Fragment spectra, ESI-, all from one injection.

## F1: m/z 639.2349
622.2274(128),
621.2239(581) "C36H33N2O8- loss of H2O",
578.2190(63) "C35H32NO7- loss of CH3NO2",
545.1929(118) "C30H29N2O8- loss of C6H6O",
487.1582(153),
486.1556(999) "C28H24NO7-",
471.1304(129),
470.1243(318) "C27H20NO7-",
461.1801(63),
460.1763(454) "C27H26NO6-",
381.0479(61),
362.1028(143) "C21H16NO5-",
348.0873(334) "C20H14NO5-",
283.0968(138),
282.0904(116) "C17H14O4-•",
281.0813(109) "C17H13O4-",
273.0279(170) "C13H7NO6-•",
267.0661(140) "C16H11O4-",
266.0576(57),
245.0326(126) "C12H7NO5-•",
242.0448(56),
160.0396(63) "C9H6NO2-",
159.0439(87),
134.0601(294),
133.0523(286),
109.0286(62),
71.0125(61),
59.0125(138)
Which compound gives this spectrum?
C36H35N2O9-; most likely C36H36N2O9 as [M-H]-. No structure assigned. Estimated probability 0.98. Collision energy 27.5.

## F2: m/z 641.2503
641.2541(44) "precursor",
623.2380(93) "C29H32FN8O7- loss of H2O",
490.2065(43),
489.2032(261),
460.1763(106),
431.1968(121),
337.1194(47) "C19H17N2O4-",
328.1188(256),
313.1279(40),
312.1238(378),
311.1425(90),
297.1001(43),
191.0345(34),
190.0500(39),
178.0502(90),
177.0663(51),
165.0549(121),
152.0426(45),
151.0391(999),
150.0313(178),
149.0235(81),
148.0520(154) "C7H6N3O-",
136.0156(901),
135.0440(42),
123.0442(65),
108.0206(62) "C4H2N3O-",
96.9588(38),
59.0125(39)
Which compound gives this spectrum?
Ion C29H34FN8O8-; neutral C29H35FN8O8, RDBE 16; structure open. Collision energy 27.5.

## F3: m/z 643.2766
643.2770(872) "precursor",
612.2531(99),
611.2513(397) "C34H35N4O7- loss of CH4O",
567.2607(166) "C33H35N4O5- loss of C2H4O3",
525.2513(84),
521.2141(89),
520.2087(248) "C28H30N3O7-",
489.1885(99),
488.1822(156) "C27H26N3O6-",
448.1882(334) "C25H26N3O5-",
444.1932(143) "C26H26N3O4-",
404.1991(66) "C24H26N3O3-",
403.1888(71) "C21H27N2O6-",
402.1821(288) "C24H24N3O3-",
279.1137(265) "C17H15N2O2-",
271.1081(61),
265.0977(59) "C16H13N2O2-",
251.1180(85),
239.1187(175) "C15H15N2O-",
238.1104(95),
237.1035(190) "C15H13N2O-",
223.0874(143) "C14H11N2O-",
152.0708(999) "C6H8N4O-•",
134.0600(61),
122.0601(849) "C5H6N4-•",
120.0808(111),
107.0362(92) "C4H3N4-",
59.0124(98)
Best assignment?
C35H39N4O8-; most likely C35H40N4O8 as [M-H]-. No structure assigned. Class: Tetrapyrroles and derivatives. Estimated probability 0.98. Collision energy 27.5.
Ranked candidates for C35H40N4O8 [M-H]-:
0.29 C=CC1=C(C)C(Cc2[nH]c(C3c4[nH]c(Cc5[nH]c(C=O)c(C)c5CCO)c(C)c4C(=O)C3C(=O)OC)c(CCC(=O)O)c2C)NC1=O
0.71 other

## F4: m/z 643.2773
643.2762(285) "precursor",
612.2540(224),
611.2509(999) "C34H35N4O7- loss of CH4O",
568.2656(79),
567.2609(323) "C33H35N4O5- loss of C2H4O3",
521.2146(50),
520.2086(203) "C28H30N3O7-",
489.1895(170),
488.1825(179) "C27H26N3O6-",
448.1876(66) "C25H26N3O5-",
444.1928(138) "C26H26N3O4-",
402.1825(125) "C24H24N3O3-",
323.1039(83) "C18H15N2O4-",
291.1142(75) "C18H15N2O2-",
280.1200(64),
279.1138(302) "C17H15N2O2-",
265.0979(77) "C16H13N2O2-",
264.0901(92),
251.1186(53) "C16H15N2O-",
251.0823(47) "C15H11N2O2-",
239.1186(88) "C15H15N2O-",
237.1029(125) "C15H13N2O-",
223.0871(74) "C14H11N2O-",
152.0708(797) "C6H8N4O-•",
134.0603(71),
122.0601(751) "C5H6N4-•",
120.0808(240),
107.0365(82) "C4H3N4-"
Which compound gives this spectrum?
C35H39N4O8-; most likely C35H40N4O8 as [M-H]-. No structure assigned. Class: Tetrapyrroles and derivatives. Estimated probability 1.00. Collision energy 27.5.
Ranked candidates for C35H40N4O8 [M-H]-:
0.29 C=CC1=C(C)C(Cc2[nH]c(C3c4[nH]c(Cc5[nH]c(C=O)c(C)c5CCO)c(C)c4C(=O)C3C(=O)OC)c(CCC(=O)O)c2C)NC1=O
0.71 other

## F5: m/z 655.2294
655.2217(83),
637.2202(164) "C26H31F2N8O9- loss of H2O",
619.2088(184) "C26H29F2N8O8- loss of 2 H2O",
503.1530(146),
502.1506(999),
486.1194(162) "C17H18F2N7O8-",
484.1412(230),
458.1609(325),
408.1089(88),
378.0985(89),
364.0821(240),
283.0964(84) "C10H12FN6O3-",
282.0900(87) "C12H13FN3O4-",
273.0273(104),
267.0659(102),
242.0458(80),
173.0597(69),
160.0394(261),
158.0369(85),
135.0447(79),
134.0600(212),
133.0522(267) "C6H5N4-",
121.0284(221) "C5H3N3O-•",
109.0283(76),
108.0207(153),
93.0332(79),
71.0124(79),
59.0126(116)
Annotation?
Level 4: C26H34F2N8O10 | [M-H]-. Collision energy 27.5.

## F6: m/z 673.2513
673.2501(464) "precursor",
642.2298(100),
641.2247(464) "C34H33N4O9- loss of CH4O",
630.2640(72),
629.2593(485),
598.2371(177),
597.2350(925) "C33H33N4O7- loss of C2H4O3",
569.2363(63),
464.1788(59),
444.1558(124) "C25H22N3O5-",
432.1560(309) "C24H22N3O5-",
417.1327(57),
414.1453(71) "C24H20N3O4-",
386.1113(57),
277.0987(57) "C17H13N2O2-",
227.1288(90) "C12H19O4-",
209.1176(319),
152.0708(999) "C6H8N4O-•",
150.0548(66),
139.0264(67) "C4H3N4O2-",
134.0601(68),
122.0601(804) "C5H6N4-•",
107.0366(161) "C4H3N4-",
96.9588(87),
94.0649(62),
71.0126(72),
61.9869(86),
59.0126(154)
Best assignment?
C35H37N4O10-; most likely C35H38N4O10 as [M-H]-. No structure assigned. Class: Tetrapyrroles and derivatives. Estimated probability 0.99. Collision energy 27.5.

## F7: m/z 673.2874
673.2873(839) "precursor",
642.2651(198),
641.2609(705) "C35H37N4O8- loss of CH4O",
609.2353(602) "C34H33N4O7- loss of C2H8O2",
566.2475(144),
565.2446(628),
550.2194(340) "C29H32N3O8-",
536.2029(160) "C28H30N3O8-",
523.2374(108),
518.1922(227),
504.1776(223) "C27H26N3O7-",
460.1865(185) "C23H28N2O8-•",
400.1659(177),
358.1557(177) "C22H20N3O2-",
337.0832(134) "C18H13N2O5-",
307.1094(123) "C18H15N2O3-",
295.1084(221) "C17H15N2O3-",
293.0931(246) "C17H13N2O3-",
285.1245(327) "C16H17N2O3-",
279.0773(107) "C16H11N2O3-",
253.0972(138),
245.1291(119) "C14H17N2O2-",
239.1184(203) "C15H15N2O-",
213.1029(127) "C13H13N2O-",
209.1178(390) "C12H17O3-",
152.0707(999) "C6H8N4O-•",
134.0601(199) "C6H6N4-•",
122.0600(741) "C5H6N4-•"
Which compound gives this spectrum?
C36H41N4O9-; most likely C36H42N4O9 as [M-H]-. No structure assigned. Class: Tetrapyrroles and derivatives. Estimated probability 1.00. Collision energy 27.5.

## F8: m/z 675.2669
675.2663(300) "precursor",
644.2439(209),
643.2406(968) "C34H35N4O9- loss of CH4O",
600.2552(160),
599.2509(768) "C33H35N4O7- loss of C2H4O3",
557.2405(193),
434.1729(82) "C24H24N3O5-",
416.1620(89) "C24H22N3O4-",
392.1614(154) "C22H22N3O4-",
374.1510(148) "C22H20N3O3-",
320.1341(94),
319.1297(999) "C16H19N2O5-",
313.1188(80),
301.1190(274) "C16H17N2O4-",
289.1194(84) "C15H17N2O4-",
273.1243(87) "C15H17N2O3-",
257.1289(78) "C15H17N2O2-",
255.1131(93),
245.1295(150) "C14H17N2O2-",
239.1188(103) "C15H15N2O-",
229.0976(241) "C13H13N2O2-",
213.1025(108),
201.1026(165) "C12H13N2O-",
152.0707(559) "C6H8N4O-•",
150.0553(141),
122.0600(342) "C5H6N4-•",
80.0492(101),
59.0125(93)
Best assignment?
C35H39N4O10-; most likely C35H40N4O10 as [M-H]-. No structure assigned. Class: Tetrapyrroles and derivatives. Estimated probability 0.98. Collision energy 27.5.
Ranked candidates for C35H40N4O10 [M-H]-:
0.18 Ep-PxB-3, COC(=O)C1C(=O)c2c([nH]c(Cc3[nH]c(C=O)c(C)c3CCO)c2C)C1c1[nH]c(C=C2NC(=O)C(C(O)CO)=C2C)c(C)c1CCC(=O)O (in silico)
0.82 other

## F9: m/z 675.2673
675.2651(282) "precursor",
644.2437(182),
643.2405(999) "C34H35N4O9- loss of CH4O",
602.2362(56),
600.2548(142),
599.2509(705) "C33H35N4O7- loss of C2H4O3",
557.2399(154),
392.1603(96),
374.1505(94) "C22H20N3O3-",
355.1296(73) "C19H19N2O5-",
323.1038(64) "C18H15N2O4-",
320.1333(53),
319.1297(657) "C16H19N2O5-",
301.1189(191) "C16H17N2O4-",
273.1241(55) "C15H17N2O3-",
255.1132(60),
245.1291(110) "C14H17N2O2-",
239.1187(66) "C15H15N2O-",
229.1332(68),
229.0977(173) "C13H13N2O2-",
213.1024(75),
201.1026(145),
152.0707(383) "C6H8N4O-•",
150.0551(109) "C6H6N4O-•",
134.0602(71),
122.0600(297) "C5H6N4-•",
80.0493(85),
59.0125(79)
Identity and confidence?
C35H39N4O10-; most likely C35H40N4O10 as [M-H]-. No structure assigned. Class: Tetrapyrroles and derivatives. Estimated probability 0.98. Collision energy 27.5.
Ranked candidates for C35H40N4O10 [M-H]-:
0.18 Ep-PxB-3, COC(=O)C1C(=O)c2c([nH]c(Cc3[nH]c(C=O)c(C)c3CCO)c2C)C1c1[nH]c(C=C2NC(=O)C(C(O)CO)=C2C)c(C)c1CCC(=O)O (in silico)
0.82 other

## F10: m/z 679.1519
636.1647(109),
635.1616(713) "C29H31O16- loss of CO2",
499.2206(32),
335.1258(13),
285.0380(144),
284.0325(999) "C15H8O6-•",
283.0252(18),
257.0432(12),
256.0349(98),
255.0296(820),
228.0381(25),
227.0344(454) "C13H7O4-",
211.0402(18),
187.1128(16),
161.0234(18),
151.0025(21),
135.0440(17),
135.0081(14),
134.0358(13),
107.0123(17),
101.0231(13),
96.9684(15),
96.9588(46),
89.0232(13),
83.0126(11),
78.9576(20),
61.9869(21),
59.0125(33)
What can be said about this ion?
C30H31O18-; most likely C30H32O18 as [M-H]-. No structure assigned. Class: Flavonoids. Estimated probability 0.99. Collision energy 27.5.
Ranked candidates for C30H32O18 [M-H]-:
0.44 Kaempferol 3-(6G-malonylneohesperidoside), CC1OC(OC2C(Oc3c(-c4ccc(O)cc4)oc4cc(O)cc(O)c4c3=O)OC(COC(=O)CC(=O)O)C(O)C2O)C(O)C(O)C1O
0.56 other

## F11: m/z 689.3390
416.1484(21),
415.1457(261) "C15H27O13-",
398.1386(39),
397.1350(382) "C15H25O12-",
305.0885(21),
292.2002(94),
291.1966(999) "C18H27O3-",
273.1858(52) "C18H25O2-",
253.0921(19),
247.2065(95) "C17H27O-",
235.0820(56) "C9H15O7-",
179.0556(29),
165.1276(180),
161.0449(35),
143.0341(25),
125.0234(53),
119.0339(38),
113.0233(81),
101.0232(134),
97.0281(25),
96.9587(37),
89.0232(146),
87.0075(41),
85.0284(47),
73.0282(27),
71.0126(187),
61.9870(59),
59.0125(197)
Identity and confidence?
The ion is C33H53O15-. Class: Fatty Acyls. Estimated probability 0.96. Collision energy 27.5.

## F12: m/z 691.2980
691.2942(165) "precursor",
660.2744(192),
659.2715(999) "C35H39N4O9- loss of CH4O",
627.2454(201) "C34H35N4O8- loss of C2H8O2",
615.2867(115),
583.2559(225),
534.2245(431) "C29H32N3O7-",
502.1982(231) "C28H28N3O6-",
488.1825(184) "C27H26N3O6-",
487.1726(86) "C24H27N2O9-",
444.1931(78) "C26H26N3O4-",
443.1859(83),
337.0822(103),
319.1299(253) "C16H19N2O5-",
301.1192(142) "C16H17N2O4-",
295.1080(78),
293.0932(205) "C17H13N2O3-",
279.1104(79) "C12H15N4O4-",
265.0978(84) "C16H13N2O2-",
229.1336(115),
229.0977(87) "C13H13N2O2-",
138.0550(90),
136.0758(888) "C6H8N4-•",
96.9588(108),
94.0287(208),
80.0494(91),
71.0126(85),
59.0126(200)
Best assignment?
C36H43N4O10-; most likely C36H44N4O10 as [M-H]-. No structure assigned. Estimated probability 0.91. Collision energy 27.5.

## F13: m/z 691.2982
691.2932(170) "precursor",
660.2756(225),
659.2717(999) "C35H39N4O9- loss of CH4O",
641.2625(118) "C35H37N4O8- loss of CH6O2",
627.2436(169),
615.2824(123) "C34H39N4O7- loss of C2H4O3",
583.2559(260),
565.2480(68),
534.2249(179) "C29H32N3O7-",
502.1975(179) "C28H28N3O6-",
488.1818(139) "C24H28N2O9-•",
337.0831(83) "C18H13N2O5-",
319.1297(222) "C16H19N2O5-",
309.1245(62) "C18H17N2O3-",
307.1082(67),
301.1201(92) "C16H17N2O4-",
293.0931(173) "C17H13N2O3-",
279.0768(71),
265.0978(78) "C16H13N2O2-",
229.1337(116),
229.0982(78) "C13H13N2O2-",
138.0550(72),
136.0758(885) "C6H8N4-•",
96.9587(79),
94.0286(202),
80.0492(91),
71.0126(86),
59.0125(206)
Annotation?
C36H43N4O10-; most likely C36H44N4O10 as [M-H]-. No structure assigned. Estimated probability 0.91. Collision energy 27.5.

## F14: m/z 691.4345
691.4358(112) "precursor",
432.2231(20),
431.2198(193) "C21H36O7P-",
414.2132(45),
413.2097(404) "C21H34O6P-",
362.9813(113),
305.0233(36),
281.9818(11),
280.9788(220),
278.2202(92),
277.2173(999) "C18H29O2-",
223.0191(26),
198.9746(100),
152.9950(621),
150.9793(11),
141.0159(159),
116.9714(645),
96.9684(82),
78.9578(786),
59.0125(156)
Annotation?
Head-group and chain ions give phosphatidic acid: PA 18:3_18:3, C39H65O8P, [M-H]-. Collision energy 27.5.

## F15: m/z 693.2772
675.4737(50),
537.2068(134),
536.2039(733) "C28H30N3O8-",
505.1817(152),
504.1776(999) "C27H26N3O7-",
461.1904(62),
460.1877(376) "C26H26N3O5-",
336.1298(45) "C13H22NO9-",
335.1240(45),
323.1047(49) "C18H15N2O4-",
307.1087(160) "C18H15N2O3-",
295.1086(420) "C17H15N2O3-",
294.1000(44),
267.1126(58),
253.0977(102) "C15H13N2O2-",
245.1296(65) "C14H17N2O2-",
227.1182(60),
225.1025(47),
211.0871(45) "C13H11N2O-",
188.0709(203) "C9H8N4O-•",
180.0659(64),
152.0708(536) "C6H8N4O-•",
136.0758(47),
134.0601(111) "C6H6N4-•",
122.0600(248) "C5H6N4-•",
94.0286(118),
83.0489(74),
80.0493(88)
What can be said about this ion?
C35H41N4O11-; most likely C35H42N4O11 as [M-H]-. No structure assigned. Class: Tetrapyrroles and derivatives. Estimated probability 0.94. Collision energy 27.5.
Ranked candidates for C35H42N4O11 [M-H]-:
0.11 COC(=O)C1C(=O)c2c([nH]c(Cc3[nH]c(C=O)c(C)c3CCO)c2C)C1c1[nH]c(C(O)C2NC(=O)C(C(O)CO)=C2C)c(C)c1CCC(=O)O (in silico)
0.89 other

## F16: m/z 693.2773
661.2501(57),
537.2048(158),
536.2034(684) "C28H30N3O8-",
505.1800(157),
504.1773(999) "C27H26N3O7-",
460.1875(297) "C26H26N3O5-",
355.1293(97),
336.1271(56),
307.1090(128) "C18H15N2O3-",
295.1086(368) "C17H15N2O3-",
267.1135(55) "C16H15N2O2-",
253.0972(94),
245.1288(69),
227.1180(71),
190.0498(54),
188.0709(149) "C9H8N4O-•",
180.0656(72),
152.0707(501) "C6H8N4O-•",
150.0547(53),
138.0548(57),
136.0760(92),
134.0599(83),
122.0601(205) "C5H6N4-•",
96.9588(58),
94.0286(168),
80.0492(56),
61.9870(155),
59.0125(97)
What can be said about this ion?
The ion is C35H41N4O11-. Class: Tetrapyrroles and derivatives. Estimated probability 0.94. Collision energy 27.5.

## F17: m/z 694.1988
694.1985(375) "precursor",
519.1551(106),
518.1513(879) "C21H28NO14-",
371.0963(36),
370.0930(301) "C19H16NO7-",
327.1056(53),
326.1032(394) "C18H16NO5-",
311.0802(54),
282.1140(17),
202.0494(19),
195.0481(58),
194.0452(999) "C9H8NO4-",
175.0392(469),
174.0552(17),
162.0290(21),
161.0235(367),
160.0395(27),
160.0158(181),
151.0580(27),
150.0551(755),
149.0474(145) "C8H7NO2-•",
148.0395(247),
147.0318(44),
134.0361(25),
133.0286(16),
132.0205(17),
109.0282(17),
71.0124(22)
Annotation?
C31H36NO17-; most likely C31H37NO17 as [M-H]-. No structure assigned. Estimated probability 0.94. Collision energy 27.5.
Ranked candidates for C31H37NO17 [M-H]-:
0.39 COc1cc(C=CC(=O)N2c3cc(OC4OC(COC5OC(CO)C(O)C(O)C5O)C(O)C(O)C4O)c(O)cc3CC2C(=O)O)ccc1O
0.14 COc1cc(C=CC(=O)N2c3cc(OC4OC(CO)C(O)C(O)C4O)c(O)cc3CC2C(=O)O)ccc1OC1OC(CO)C(O)C(O)C1O
0.47 other

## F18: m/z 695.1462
490.1071(39),
489.1038(275) "C23H21O12-",
448.0959(17),
447.0929(164) "C21H19O11-",
327.0515(20),
286.0437(75),
285.0402(999) "C15H9O6-",
284.0324(275) "C15H8O6-•",
257.0453(81) "C14H9O5-",
256.0353(22),
255.0296(165),
241.0498(18),
229.0500(46) "C13H9O4-",
227.0348(63) "C13H7O4-",
213.0553(19),
195.0659(14),
169.0132(40),
165.0180(13),
164.0105(10),
151.0027(150),
107.0127(60),
83.0125(19),
65.0018(13),
63.0226(29)
Annotation?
[M-H]- of C30H32O19: Kaempferol 3-(6''-malonylglucoside)-7-glucoside, O=C(O)CC(=O)OCC1OC(Oc2c(-c3ccc(O)cc3)oc3cc(OC4OC(CO)C(O)C(O)C4O)cc(O)c3c2=O)C(O)C(O)C1O, or an isomer much like it. Class: Flavonoids. Estimated probability 0.97. Collision energy 27.5.

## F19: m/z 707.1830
354.0927(14),
353.0877(172) "C16H17O9-",
192.0589(42),
191.0554(999) "C7H11O6-",
161.0232(17),
135.0443(11),
127.0387(12),
93.0334(19),
87.0076(11),
85.0283(48)
What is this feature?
The ion is C32H35O18-. Class: Organooxygen compounds. Estimated probability 1.00. Collision energy 27.5.
Ranked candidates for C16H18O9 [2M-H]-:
0.30 Chlorogenic Acid, O=C(C=Cc1ccc(O)c(O)c1)OC1CC(O)(C(=O)O)CC(O)C1O
0.70 other

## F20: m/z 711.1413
668.1556(119),
667.1514(739) "C29H31O18- loss of CO2",
589.4092(12),
506.1004(18),
505.0988(188) "C23H21O13-",
504.0911(167) "C23H20O13-•",
463.0883(98) "C21H19O12-",
343.0462(18),
313.0347(22),
302.0384(34),
301.0697(16),
301.0350(393) "C15H9O7-",
300.0253(173),
299.0195(999),
272.0284(65),
271.0246(619),
255.0294(35),
243.0293(52) "C13H7O5-",
227.0342(37),
215.0342(23),
199.0393(37),
178.9972(14),
175.0390(13),
151.0028(64),
109.0282(13),
107.0126(14),
70.0612(33),
65.0021(14)
What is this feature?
[M-H]- of C30H32O20: quercetin 3-O-(6''-malonyl-glucoside) 7-O-glucoside, O=C(O)CC(=O)OCC1OC(Oc2c(-c3ccc(O)c(O)c3)oc3cc(OC4OC(CO)C(O)C(O)C4O)cc(O)c3c2=O)C(O)C(O)C1O, or an isomer much like it. Class: Flavonoids. Estimated probability 0.98. Collision energy 27.5.
Ranked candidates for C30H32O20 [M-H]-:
0.16 quercetin 3-O-(6''-malonyl-glucoside) 7-O-glucoside, O=C(O)CC(=O)OCC1OC(Oc2c(-c3ccc(O)c(O)c3)oc3cc(OC4OC(CO)C(O)C(O)C4O)cc(O)c3c2=O)C(O)C(O)C1O
0.08 O=C(O)CC(=O)OCC1OC(Oc2c(-c3ccc(OC4OC(CO)C(O)C(O)C4O)c(O)c3)oc3cc(O)cc(O)c3c2=O)C(O)C(O)C1O
0.76 other

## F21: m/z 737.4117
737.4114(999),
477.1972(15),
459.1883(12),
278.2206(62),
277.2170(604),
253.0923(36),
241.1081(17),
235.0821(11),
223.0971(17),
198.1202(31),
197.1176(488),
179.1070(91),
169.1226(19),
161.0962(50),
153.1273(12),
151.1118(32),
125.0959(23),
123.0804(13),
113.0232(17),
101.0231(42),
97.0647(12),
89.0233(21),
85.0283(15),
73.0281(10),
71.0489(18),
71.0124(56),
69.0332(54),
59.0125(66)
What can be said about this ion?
No confident match or formula. Collision energy 27.5.

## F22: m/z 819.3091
819.3100(25) "precursor",
518.1857(33),
517.1825(192) "C25H29N2O10-",
337.1186(20),
302.1225(66),
301.1192(999) "C16H17N2O4-",
258.1327(59),
257.1293(829) "C15H17N2O2-",
243.1096(14),
242.1057(154) "C14H14N2O2-•",
241.0978(87) "C14H13N2O2-",
230.1187(39),
229.0980(44) "C13H13N2O2-",
227.0816(28),
226.0745(11),
214.1231(116) "C14H16NO-",
199.1002(16),
198.0920(22),
190.0504(54) "C10H8NO3-",
171.1173(24),
158.0240(11),
136.0758(119) "C6H8N4-•",
134.0601(36),
122.0601(65),
121.0522(20),
120.0446(23),
71.0126(14),
59.0125(51)
Identity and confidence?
C41H47N4O14-; most likely C41H48N4O14 as [M-H]-. No structure assigned. Class: Tetrapyrroles and derivatives. Estimated probability 0.93. Collision energy 27.5.
Ranked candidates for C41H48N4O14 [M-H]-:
0.11 COC(=O)C1C(=O)c2c([nH]c(Cc3[nH]c(C=O)c(C)c3CCOC3OC(CO)C(O)C(O)C3O)c2C)C1c1[nH]c(C=C2NC(=O)C(C3CO3)=C2C)c(C)c1CCC(=O)O (in silico)
0.89 other

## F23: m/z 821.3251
803.3152(77) "C41H47N4O13- loss of H2O",
789.2974(173),
771.2896(115) "C40H43N4O12- loss of CH6O2",
699.2572(152),
698.2557(851) "C34H40N3O13-",
667.2333(180),
666.2298(999) "C33H36N3O12-",
638.2372(80) "C32H36N3O11-",
623.2407(103) "C36H35N2O8-",
339.0984(64) "C18H15N2O5-",
307.1083(103) "C18H15N2O3-",
295.1089(164) "C17H15N2O3-",
293.0928(103) "C17H13N2O3-",
279.1130(98),
277.0986(60) "C17H13N2O2-",
267.1138(62) "C16H15N2O2-",
265.0987(60) "C16H13N2O2-",
253.0983(85) "C15H13N2O2-",
225.1033(61) "C14H13N2O-",
188.0706(67),
152.0706(73),
134.0601(279) "C6H6N4-•",
122.0602(91),
106.0652(74),
101.0232(80),
89.0232(136),
71.0125(171),
59.0125(293)
Which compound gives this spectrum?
C41H49N4O14-; most likely C41H50N4O14 as [M-H]-. No structure assigned. Class: Tetrapyrroles and derivatives. Estimated probability 0.98. Collision energy 27.5.
Ranked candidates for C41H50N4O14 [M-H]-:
0.11 C=CC1=C(C)C(C(O)c2[nH]c(C3c4[nH]c(Cc5[nH]c(C=O)c(C)c5CCOC5OC(CO)C(O)C(O)C5O)c(C)c4C(=O)C3C(=O)OC)c(CCC(=O)O)c2C)NC1=O (in silico)
0.89 other

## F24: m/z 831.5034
831.5027(450) "precursor",
553.2801(30),
391.2247(36),
297.0373(15),
278.2213(25),
277.2173(271) "C18H29O2-",
259.0225(18),
256.2366(31),
255.2327(465) "C16H31O2-",
241.0116(254) "C6H10O8P-",
223.0007(61) "C6H8O7P-",
152.9950(191),
134.9844(11),
96.9684(222),
80.9639(26),
78.9578(999),
59.0125(11)
Which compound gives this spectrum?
Lipid: PI 16:0_18:3 (C43H77O13P, [M-H]-). Collision energy 27.5.

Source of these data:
Organism listed for the study: Portulaca oleracea
Instrument: Q Exactive
Study: Reference metabolome of Portulaca oleracea, several tissues, redundant spectra removed
